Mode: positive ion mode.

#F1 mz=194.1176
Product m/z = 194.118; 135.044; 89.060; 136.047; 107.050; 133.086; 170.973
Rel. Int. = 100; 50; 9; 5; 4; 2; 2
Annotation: The ion is C11H16NO2+. (p = 0.99). Retention time: 106 s.
Annotated peaks: 107.050 C7H7O+ | 135.044 C8H7O2+ | 194.118 precursor

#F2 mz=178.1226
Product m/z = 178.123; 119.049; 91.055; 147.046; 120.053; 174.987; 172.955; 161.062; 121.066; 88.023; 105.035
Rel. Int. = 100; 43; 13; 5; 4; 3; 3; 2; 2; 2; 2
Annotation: The ion is C11H16NO+. (p = 1.00). Retention time: 108 s.
Annotated peaks: 91.055 C7H7+ | 119.049 C8H7O+ | 178.123 precursor

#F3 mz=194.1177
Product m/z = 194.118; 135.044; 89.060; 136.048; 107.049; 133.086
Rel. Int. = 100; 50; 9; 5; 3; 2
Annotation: The ion is C11H16NO2+. (p = 0.99). Retention time: 111 s.
Annotated peaks: 107.049 C7H7O+ | 135.044 C8H7O2+ | 194.118 precursor

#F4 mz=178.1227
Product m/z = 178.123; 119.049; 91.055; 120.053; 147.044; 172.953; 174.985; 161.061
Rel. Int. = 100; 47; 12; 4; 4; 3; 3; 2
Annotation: The ion is C11H16NO+. (p = 1.00). Retention time: 114 s.
Annotated peaks: 91.055 C7H7+ | 119.049 C8H7O+ | 178.123 precursor

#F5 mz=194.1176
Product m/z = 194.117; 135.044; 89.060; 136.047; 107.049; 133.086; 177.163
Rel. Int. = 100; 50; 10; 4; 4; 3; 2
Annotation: The ion is C11H16NO2+. (p = 0.99). Retention time: 117 s.
Annotated peaks: 107.049 C7H7O+ | 135.044 C8H7O2+ | 194.117 precursor

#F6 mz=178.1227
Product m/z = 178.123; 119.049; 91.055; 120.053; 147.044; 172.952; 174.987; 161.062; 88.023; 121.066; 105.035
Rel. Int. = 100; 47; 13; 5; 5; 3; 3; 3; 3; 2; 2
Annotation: The ion is C11H16NO+. (p = 1.00). Retention time: 119 s.
Annotated peaks: 91.055 C7H7+ | 119.049 C8H7O+ | 178.123 precursor

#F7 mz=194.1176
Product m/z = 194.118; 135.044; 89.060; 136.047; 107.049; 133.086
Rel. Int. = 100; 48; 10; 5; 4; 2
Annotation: The ion is C11H16NO2+. (p = 0.99). Retention time: 122 s.
Annotated peaks: 107.049 C7H7O+ | 135.044 C8H7O2+ | 194.118 precursor

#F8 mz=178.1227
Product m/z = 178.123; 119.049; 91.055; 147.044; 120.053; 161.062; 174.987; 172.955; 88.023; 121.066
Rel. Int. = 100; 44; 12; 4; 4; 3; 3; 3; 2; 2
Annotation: The ion is C11H16NO+. (p = 1.00). Retention time: 124 s.
Annotated peaks: 91.055 C7H7+ | 119.049 C8H7O+ | 178.123 precursor

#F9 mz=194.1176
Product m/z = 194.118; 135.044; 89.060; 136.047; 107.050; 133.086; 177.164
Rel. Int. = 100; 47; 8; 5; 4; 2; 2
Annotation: The ion is C11H16NO2+. (p = 0.99). Retention time: 127 s.
Annotated peaks: 107.050 C7H7O+ | 135.044 C8H7O2+ | 194.118 precursor

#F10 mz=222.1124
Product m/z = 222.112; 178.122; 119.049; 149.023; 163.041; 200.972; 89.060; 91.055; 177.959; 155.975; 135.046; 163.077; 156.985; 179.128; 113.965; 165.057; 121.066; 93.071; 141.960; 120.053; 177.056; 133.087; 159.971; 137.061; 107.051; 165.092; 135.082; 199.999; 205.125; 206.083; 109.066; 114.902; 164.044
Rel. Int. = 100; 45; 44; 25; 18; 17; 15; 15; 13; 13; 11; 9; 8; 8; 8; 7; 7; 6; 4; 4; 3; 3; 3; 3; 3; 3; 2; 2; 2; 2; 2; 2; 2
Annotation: C12H16NO3+; most likely C12H15NO3 as [M+H]+. No structure assigned. (p = 0.90). Retention time: 127 s.
Annotated peaks: 91.055 C7H7+ | 93.071 C7H9+ | 109.066 C7H9O+ | 119.049 C8H7O+ | 121.066 C8H9O+ | 137.061 C8H9O2+ | 149.023 C8H5O3+ | 165.092 C10H13O2+ | 178.122 C11H16NO+ | 222.112 precursor

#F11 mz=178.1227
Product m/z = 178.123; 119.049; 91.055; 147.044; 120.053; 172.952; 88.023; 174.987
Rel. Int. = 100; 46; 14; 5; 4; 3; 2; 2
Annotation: The ion is C11H16NO+. (p = 1.00). Retention time: 129 s.
Annotated peaks: 91.055 C7H7+ | 119.049 C8H7O+ | 178.123 precursor

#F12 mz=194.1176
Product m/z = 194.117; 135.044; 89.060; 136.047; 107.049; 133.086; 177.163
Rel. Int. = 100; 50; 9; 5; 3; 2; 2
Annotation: The ion is C11H16NO2+. (p = 0.99). Retention time: 132 s.
Annotated peaks: 107.049 C7H7O+ | 135.044 C8H7O2+ | 194.117 precursor

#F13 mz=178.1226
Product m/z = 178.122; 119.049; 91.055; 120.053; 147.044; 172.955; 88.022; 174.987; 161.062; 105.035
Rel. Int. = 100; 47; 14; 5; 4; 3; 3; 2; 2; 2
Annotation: The ion is C11H16NO+. (p = 1.00). Retention time: 135 s.
Annotated peaks: 91.055 C7H7+ | 105.035 C7H5O+ | 119.049 C8H7O+ | 178.122 precursor

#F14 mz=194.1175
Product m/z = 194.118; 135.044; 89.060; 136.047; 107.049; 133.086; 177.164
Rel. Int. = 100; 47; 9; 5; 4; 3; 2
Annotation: The ion is C11H16NO2+. (p = 0.99). Retention time: 138 s.
Annotated peaks: 107.049 C7H7O+ | 135.044 C8H7O2+ | 194.118 precursor

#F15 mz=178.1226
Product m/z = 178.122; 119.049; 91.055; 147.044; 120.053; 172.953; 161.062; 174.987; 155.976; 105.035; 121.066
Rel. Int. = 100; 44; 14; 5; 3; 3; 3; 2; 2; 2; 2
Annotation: The ion is C11H16NO+. (p = 1.00). Retention time: 140 s.
Annotated peaks: 91.055 C7H7+ | 119.049 C8H7O+ | 178.122 precursor

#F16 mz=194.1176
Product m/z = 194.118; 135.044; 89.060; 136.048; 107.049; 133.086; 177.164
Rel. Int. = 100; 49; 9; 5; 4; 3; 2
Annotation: The ion is C11H16NO2+. (p = 0.99). Retention time: 143 s.
Annotated peaks: 107.049 C7H7O+ | 135.044 C8H7O2+ | 194.118 precursor

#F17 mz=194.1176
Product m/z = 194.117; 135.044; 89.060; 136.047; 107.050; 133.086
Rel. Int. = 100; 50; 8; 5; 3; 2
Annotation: The ion is C11H16NO2+. (p = 0.99). Retention time: 149 s.
Annotated peaks: 107.050 C7H7O+ | 135.044 C8H7O2+ | 194.117 precursor

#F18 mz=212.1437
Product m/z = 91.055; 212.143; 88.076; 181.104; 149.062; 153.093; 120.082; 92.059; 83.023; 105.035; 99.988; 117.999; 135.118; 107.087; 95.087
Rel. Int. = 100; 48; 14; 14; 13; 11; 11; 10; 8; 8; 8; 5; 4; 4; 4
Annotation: The ion is C15H18N+. Likely class: Benzene and substituted derivatives. (p = 0.95). Retention time: 150 s.
Annotated peaks: 91.055 C7H7+ | 95.087 C7H11+ | 107.087 C8H11+ | 135.118 C10H15+ | 212.143 precursor

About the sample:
Source given for the study: environmental samples
Acquired on: Q-Exactive
Preparation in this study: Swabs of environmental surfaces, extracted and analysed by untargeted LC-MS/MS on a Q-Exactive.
Setting: human habitat
Material: environmental swab
Study: MS Human Habitat Group 2
Repository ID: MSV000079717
